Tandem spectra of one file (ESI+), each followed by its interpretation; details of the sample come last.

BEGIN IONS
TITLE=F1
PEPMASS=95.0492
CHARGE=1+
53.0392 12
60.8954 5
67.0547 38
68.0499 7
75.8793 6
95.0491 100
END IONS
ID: The ion is C6H7O+. Confidence 0.96. RT = 2.6 min CE 30.
Peaks:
95.0491 = precursor
67.0547 = C5H7+ (loss of CO)
53.0392 = C4H5+ (loss of C2H2O)

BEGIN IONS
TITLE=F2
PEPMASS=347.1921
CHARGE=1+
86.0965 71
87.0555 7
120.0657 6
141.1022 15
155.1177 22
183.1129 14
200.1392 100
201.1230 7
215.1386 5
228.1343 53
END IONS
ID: C14H27N4O6+; most likely C14H26N4O6 as [M+H]+. No structure assigned. Confidence 0.98. RT = 2.7 min CE 30.
Peaks:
228.1343 = C10H18N3O3+ (loss of C4H9NO3)
215.1386 = C10H19N2O3+ (loss of C4H8N2O3)
201.1230 = C9H17N2O3+ (loss of C5H10N2O3)
200.1392 = C9H18N3O2+ (loss of C5H9NO4)
183.1129 = C9H15N2O2+ (loss of C5H12N2O4)
155.1177 = C8H15N2O+ (loss of C6H12N2O5)
141.1022 = C7H13N2O+
120.0657 = C4H10NO3+
87.0555 = C3H7N2O+
86.0965 = C5H12N+
Structure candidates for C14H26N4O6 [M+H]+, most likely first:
Asn-Ile-Thr, CCC(C)C(NC(=O)C(N)CC(N)=O)C(=O)NC(C(=O)O)C(C)O, p=6%
Asn-Leu-Thr, CC(C)CC(NC(=O)C(N)CC(N)=O)C(=O)NC(C(=O)O)C(C)O, p=4%
not listed, p=90%

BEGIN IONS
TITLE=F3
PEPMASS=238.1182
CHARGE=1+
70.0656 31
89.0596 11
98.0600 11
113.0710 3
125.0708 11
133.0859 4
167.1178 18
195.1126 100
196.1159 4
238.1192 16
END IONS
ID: The ion is C11H16N3O3+. Confidence 0.91. RT = 2.7 min CE 30.
Peaks:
238.1192 = precursor
195.1126 = C10H15N2O2+ (loss of HNCO)
167.1178 = C9H15N2O+ (loss of C2HNO2)
125.0708 = C6H9N2O+ (loss of C5H7NO2)
98.0600 = C5H8NO+ (loss of C6H8N2O2)
70.0656 = C4H8N+ (loss of C7H8N2O3)

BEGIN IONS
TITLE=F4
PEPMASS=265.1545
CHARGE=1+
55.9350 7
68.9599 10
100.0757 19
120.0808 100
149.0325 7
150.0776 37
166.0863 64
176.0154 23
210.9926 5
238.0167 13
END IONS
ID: C14H21N2O3+; most likely C14H20N2O3 as [M+H]+. No structure assigned. Likely class: Carboxylic acids and derivatives. Confidence 0.95. RT = 2.7 min CE 30.
Peaks:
166.0863 = C9H12NO2+ (loss of C5H9NO)
120.0808 = C8H10N+ (loss of C6H11NO3)
100.0757 = C5H10NO+ (loss of C9H11NO2)
Structure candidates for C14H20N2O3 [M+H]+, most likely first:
2-(4-aminopentanoylamino)-3-phenylpropanoic acid, CC(N)CCC(=O)NC(Cc1ccccc1)C(=O)O, p=14%
2-(5-aminopentanoylamino)-3-phenylpropanoic acid, NCCCCC(=O)NC(Cc1ccccc1)C(=O)O, p=14%
2-[(4-amino-2-methylbutanoyl)amino]-3-phenylpropanoic acid, CC(CCN)C(=O)NC(Cc1ccccc1)C(=O)O, p=4%
not listed, p=68%

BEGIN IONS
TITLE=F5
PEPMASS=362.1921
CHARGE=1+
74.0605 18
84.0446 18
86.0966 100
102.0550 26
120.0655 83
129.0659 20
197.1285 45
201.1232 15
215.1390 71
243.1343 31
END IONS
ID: C15H28N3O7+; most likely C15H27N3O7 as [M+H]+. No structure assigned. Likely class: Polypeptides. Confidence 0.95. RT = 2.7 min CE 30.
Peaks:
243.1343 = C11H19N2O4+ (loss of C4H9NO3)
215.1390 = C10H19N2O3+ (loss of C5H9NO4)
201.1232 = C9H17N2O3+ (loss of C6H11NO4)
197.1285 = C10H17N2O2+ (loss of C5H11NO5)
129.0659 = C5H9N2O2+
120.0655 = C4H10NO3+
102.0550 = C4H8NO2+
86.0966 = C5H12N+
84.0446 = C4H6NO+
74.0605 = C3H8NO+
Structure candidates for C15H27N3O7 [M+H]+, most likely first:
Ile-Glu-Thr, CCC(C)C(N)C(=O)NC(CCC(=O)O)C(=O)NC(C(=O)O)C(C)O, p=12%
Leu-Glu-Thr, CC(C)CC(N)C(=O)NC(CCC(=O)O)C(=O)NC(C(=O)O)C(C)O, p=5%
not listed, p=83%

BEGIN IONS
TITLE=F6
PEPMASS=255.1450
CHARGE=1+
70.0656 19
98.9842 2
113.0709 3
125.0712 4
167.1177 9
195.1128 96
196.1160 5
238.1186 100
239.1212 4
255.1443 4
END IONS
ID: The ion is C11H19N4O3+. Confidence 1.00. RT = 2.8 min CE 30.
Peaks:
255.1443 = precursor
238.1186 = C11H16N3O3+ (loss of NH3)
195.1128 = C10H15N2O2+ (loss of CH4N2O)
167.1177 = C9H15N2O+ (loss of C2H4N2O2)
125.0712 = C6H9N2O+ (loss of C5H10N2O2)
70.0656 = C4H8N+ (loss of C7H11N3O3)

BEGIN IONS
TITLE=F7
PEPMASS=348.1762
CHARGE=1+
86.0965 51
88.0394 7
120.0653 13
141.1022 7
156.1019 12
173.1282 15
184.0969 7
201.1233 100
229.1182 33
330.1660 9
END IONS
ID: C14H26N3O7+; most likely C14H25N3O7 as [M+H]+. No structure assigned. Confidence 0.95. RT = 3.0 min CE 30.
Peaks:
330.1660 = C14H24N3O6+ (loss of H2O)
229.1182 = C10H17N2O4+ (loss of C4H9NO3)
201.1233 = C9H17N2O3+ (loss of C5H9NO4)
184.0969 = C9H14NO3+ (loss of C5H12N2O4)
173.1282 = C8H17N2O2+ (loss of C6H9NO5)
156.1019 = C8H14NO2+ (loss of C6H12N2O5)
141.1022 = C7H13N2O+
120.0653 = C4H10NO3+
88.0394 = C3H6NO2+
86.0965 = C5H12N+
Structure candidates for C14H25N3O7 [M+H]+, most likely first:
Asp-Leu-Thr, CC(C)CC(NC(=O)C(N)CC(=O)O)C(=O)NC(C(=O)O)C(C)O, p=10%
Asp-Ile-Thr, CCC(C)C(NC(=O)C(N)CC(=O)O)C(=O)NC(C(=O)O)C(C)O, p=10%
not listed, p=80%

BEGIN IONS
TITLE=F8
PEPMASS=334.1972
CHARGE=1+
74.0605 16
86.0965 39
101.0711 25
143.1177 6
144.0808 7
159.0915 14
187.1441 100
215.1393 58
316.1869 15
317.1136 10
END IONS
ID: C14H28N3O6+; most likely C14H27N3O6 as [M+H]+. No structure assigned. Likely class: Polypeptides. Confidence 0.98. RT = 3.1 min CE 30.
Peaks:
316.1869 = C14H26N3O5+ (loss of H2O)
215.1393 = C10H19N2O3+ (loss of C4H9NO3)
187.1441 = C9H19N2O2+ (loss of C5H9NO4)
159.0915 = C10H11N2+ (loss of C4H17NO6)
144.0808 = C10H10N+ (loss of C4H18N2O6)
143.1177 = C7H15N2O+ (loss of C7H13NO5)
101.0711 = C4H9N2O+
86.0965 = C5H12N+
74.0605 = C3H8NO+
Structure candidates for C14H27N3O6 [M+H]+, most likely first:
Thr-Leu-Thr, CC(C)CC(NC(=O)C(N)C(C)O)C(=O)NC(C(=O)O)C(C)O, p=10%
Thr-Ile-Thr, CCC(C)C(NC(=O)C(N)C(C)O)C(=O)NC(C(=O)O)C(C)O, p=10%
not listed, p=80%

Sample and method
Acquired on: Thermo Scientific Q Exactive Plus
